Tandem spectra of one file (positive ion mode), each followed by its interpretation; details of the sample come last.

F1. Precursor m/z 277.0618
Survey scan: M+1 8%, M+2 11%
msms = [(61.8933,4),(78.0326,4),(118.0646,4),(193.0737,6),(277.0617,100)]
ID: Best structure, with high confidence: 4-(2-Hydroxyethyl)-1-piperazineethanesulfonic acid, O=S(=O)(O)CCN1CCN(CCO)CC1 (C8H18N2O4S, [M+K]+). Likely class: Diazinanes. This ion alone may not settle the call. Estimated probability 0.91. Retention time: 11.0 min. CE 35.
Peaks: 118.0646 C8H8N+; 193.0737 C8H14KN2O+ loss of H4O3S; 277.0617 C8H18KN2O4S+ (precursor)

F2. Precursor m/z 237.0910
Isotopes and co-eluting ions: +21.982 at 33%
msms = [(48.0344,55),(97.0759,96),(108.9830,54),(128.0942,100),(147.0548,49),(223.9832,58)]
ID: No annotation. Retention time: 11.0 min. CE 35.

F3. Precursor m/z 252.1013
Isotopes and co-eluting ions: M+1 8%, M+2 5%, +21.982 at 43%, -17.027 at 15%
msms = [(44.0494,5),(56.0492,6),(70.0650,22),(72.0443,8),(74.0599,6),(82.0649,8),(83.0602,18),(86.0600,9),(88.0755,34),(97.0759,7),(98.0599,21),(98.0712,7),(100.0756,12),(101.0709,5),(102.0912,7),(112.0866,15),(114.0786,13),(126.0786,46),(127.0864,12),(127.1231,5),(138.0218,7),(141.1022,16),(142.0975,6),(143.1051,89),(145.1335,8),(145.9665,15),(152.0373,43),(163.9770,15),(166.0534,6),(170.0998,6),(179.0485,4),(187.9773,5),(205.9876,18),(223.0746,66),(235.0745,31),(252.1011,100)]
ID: Formula C8H17N3O4S ([M+H]+), rings plus double bonds: 2. No structure assigned. Retention time: 11.1 min. CE 35.
Peaks: 44.0494 C2H6N+; 56.0492 C3H6N+; 70.0650 C4H8N+; 72.0443 C3H6NO+; 74.0599 C3H8NO+; 82.0649 C5H8N+; 83.0602 C4H7N2+; 86.0600 C4H8NO+; 88.0755 C4H10NO+; 97.0759 C5H9N2+; 98.0599 C5H8NO+; 98.0712 C4H8N3+; 100.0756 C5H10NO+; 101.0709 C4H9N2O+; 102.0912 C5H12NO+; 112.0866 C5H10N3+; 127.0864 C6H11N2O+; 127.1231 C7H15N2+; 138.0218 C3H8NO3S+; 141.1022 C7H13N2O+; 142.0975 C6H12N3O+; 145.1335 C7H17N2O+; 152.0373 C4H10NO3S+; 166.0534 C5H12NO3S+ loss of C3H6N2O; 179.0485 C5H11N2O3S+ loss of C3H7NO; 223.0746 C7H15N2O4S+ loss of CH3N; 235.0745 C8H15N2O4S+ loss of NH3; 252.1011 C8H18N3O4S+ (precursor)

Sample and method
Species: Homo sapiens
Acquired on: Thermo Orbitrap Fusion Lumos Tribrid
Method: HILIC positive mode
Material: CAR-T cells
Health: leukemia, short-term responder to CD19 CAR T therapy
Treatment: untreated control
Study: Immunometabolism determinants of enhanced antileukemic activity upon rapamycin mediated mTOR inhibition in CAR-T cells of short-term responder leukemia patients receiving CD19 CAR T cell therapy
